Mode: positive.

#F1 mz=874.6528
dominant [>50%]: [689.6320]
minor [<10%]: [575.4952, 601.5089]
C48H93NO10P+; most likely C48H92NO10P as [M+H]+. No structure assigned. Likely class: Glycerophospholipids. Confidence 0.98. Retention 9 s.

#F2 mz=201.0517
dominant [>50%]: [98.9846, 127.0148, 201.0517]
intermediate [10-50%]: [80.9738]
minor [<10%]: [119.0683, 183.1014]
C5H14O6P+; most likely C5H13O6P as [M+H]+. No structure assigned. Confidence 0.97. Retention 21 s.
Fragment ions: m/z 80.9738 H2O3P+ (C5H12O3 lost); m/z 98.9846 H4O4P+ (C5H10O2 lost); m/z 127.0148 C2H8O4P+ (C3H6O2 lost); m/z 201.0517 C5H14O6P+ precursor
Ranked candidates for C5H13O6P [M+H]+: 2,3-dihydroxypropyl ethyl hydrogen phosphate, CCOP(=O)(O)OCC(O)CO 39%; 1,3-dihydroxypropan-2-yl ethyl hydrogen phosphate, CCOP(=O)(O)OC(CO)CO 19%; none of these 42%

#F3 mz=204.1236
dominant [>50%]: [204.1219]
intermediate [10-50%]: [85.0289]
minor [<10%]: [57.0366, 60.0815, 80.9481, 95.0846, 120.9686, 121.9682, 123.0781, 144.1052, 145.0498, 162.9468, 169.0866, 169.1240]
The ion is C9H18NO4+. Confidence 1.00. Retention 23 s.
Fragment ions: m/z 60.0815 C3H10N+ (C6H8O4 lost); m/z 85.0289 C4H5O2+ (C5H13NO2 lost); m/z 95.0846 C7H11+ (C2H7NO4 lost); m/z 145.0498 C6H9O4+ (C3H9N lost); m/z 169.0866 C9H13O3+ (H2O + NH3 lost); m/z 204.1219 C9H18NO4+ precursor

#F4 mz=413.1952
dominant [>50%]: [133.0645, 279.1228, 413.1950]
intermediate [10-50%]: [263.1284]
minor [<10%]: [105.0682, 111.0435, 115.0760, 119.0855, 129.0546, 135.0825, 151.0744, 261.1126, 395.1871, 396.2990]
The ion is C24H29O6+. Confidence 0.92. Retention 51 s.
Fragment ions: m/z 111.0435 C6H7O2+; m/z 115.0760 C6H11O2+; m/z 119.0855 C9H11+; m/z 129.0546 C6H9O3+; m/z 133.0645 C9H9O+; m/z 151.0744 C9H11O2+; m/z 261.1126 C15H17O4+ (C9H12O2 lost); m/z 263.1284 C15H19O4+ (C9H10O2 lost); m/z 279.1228 C15H19O5+ (C9H10O lost); m/z 395.1871 C24H27O5+ (H2O lost); m/z 413.1950 C24H29O6+ precursor

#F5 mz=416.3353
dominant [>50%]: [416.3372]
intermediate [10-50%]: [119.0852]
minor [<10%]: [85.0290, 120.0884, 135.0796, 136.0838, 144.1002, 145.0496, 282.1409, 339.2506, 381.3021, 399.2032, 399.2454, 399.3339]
The ion is C23H46NO5+. Confidence 0.93. Retention 69 s.
Fragment ions: m/z 85.0290 C4H5O2+; m/z 119.0852 C9H11+; m/z 135.0796 C9H11O+; m/z 145.0496 C6H9O4+; m/z 339.2506 C20H35O4+ (C3H11NO lost); m/z 416.3372 C23H46NO5+ precursor

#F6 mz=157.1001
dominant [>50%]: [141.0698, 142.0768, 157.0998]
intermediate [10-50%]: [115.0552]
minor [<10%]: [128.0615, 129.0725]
The ion is C12H13+. Confidence 1.00. Retention 91 s.
Fragment ions: m/z 141.0698 C11H9+ (CH4 lost); m/z 142.0768 C11H10+•; m/z 157.0998 C12H13+ precursor

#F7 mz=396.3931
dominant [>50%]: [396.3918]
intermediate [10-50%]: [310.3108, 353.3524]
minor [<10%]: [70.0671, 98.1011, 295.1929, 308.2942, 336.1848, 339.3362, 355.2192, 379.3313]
The ion is C24H50N3O+. Confidence 0.98. Retention 152 s.
Fragment ions: m/z 308.2942 C20H38NO+ (C4H12N2 lost); m/z 310.3108 C20H40NO+ (C4H10N2 lost); m/z 339.3362 C21H43N2O+ (C3H7N lost); m/z 353.3524 C22H45N2O+ (C2H5N lost); m/z 396.3918 C24H50N3O+ precursor

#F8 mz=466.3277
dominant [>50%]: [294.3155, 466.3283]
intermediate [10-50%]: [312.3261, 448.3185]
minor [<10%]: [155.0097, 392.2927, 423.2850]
The ion is C23H49NO6P+. Likely class: Glycerophospholipids. Confidence 1.00. Retention 174 s.
Fragment ions: m/z 155.0097 C3H8O5P+; m/z 294.3155 C20H40N+ (C3H9O6P lost); m/z 312.3261 C20H42NO+ (C3H7O5P lost); m/z 392.2927 C20H43NO4P+ (C3H6O2 lost); m/z 423.2850 C21H44O6P+ (C2H5N lost); m/z 448.3185 C23H47NO5P+ (H2O lost); m/z 466.3283 C23H49NO6P+ precursor

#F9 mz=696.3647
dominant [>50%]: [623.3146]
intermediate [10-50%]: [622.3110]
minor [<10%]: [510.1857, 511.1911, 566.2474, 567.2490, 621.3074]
Best formula C39H46FN7O4 as [M+H]+; not identified further. Retention 287 s.
Fragment ions: m/z 510.1857 C27H24N7O4+ (C12H23F lost); m/z 511.1911 C28H24FN6O3+ (C11H23NO lost); m/z 567.2490 C32H32FN6O3+ (C7H15NO lost); m/z 623.3146 C36H40FN6O3+ (C3H7NO lost)

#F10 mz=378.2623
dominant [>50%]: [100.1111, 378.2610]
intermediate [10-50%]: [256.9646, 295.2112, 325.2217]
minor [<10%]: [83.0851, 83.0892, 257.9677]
C22H36NO4+; most likely C22H35NO4 as [M+H]+. No structure assigned. Likely class: Benzene and substituted derivatives. Confidence 0.91. Retention 307 s.
Fragment ions: m/z 83.0851 C6H11+; m/z 100.1111 C6H14N+; m/z 378.2610 C22H36NO4+ precursor

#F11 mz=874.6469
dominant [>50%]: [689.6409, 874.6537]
The ion is C48H93NO10P+. Likely class: Glycerophospholipids. Confidence 0.98. Retention 308 s.
Fragment ions: m/z 689.6409 C45H85O4+ (C3H8NO6P lost); m/z 874.6537 C48H93NO10P+ precursor

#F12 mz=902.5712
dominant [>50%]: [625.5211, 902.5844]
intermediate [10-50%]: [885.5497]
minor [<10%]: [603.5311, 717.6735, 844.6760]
The ion is C47H85NO13P+. Likely class: Glycerophospholipids. Confidence 1.00. Retention 326 s.
Fragment ions: m/z 603.5311 C39H71O4+; m/z 885.5497 C47H82O13P+ (NH3 lost); m/z 902.5844 C47H85NO13P+ precursor

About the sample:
Species: Mus musculus
Treatment: control diet
Strain: C57BL/6
Material: sciatic nerve
Time: 24 weeks of age
Dataset: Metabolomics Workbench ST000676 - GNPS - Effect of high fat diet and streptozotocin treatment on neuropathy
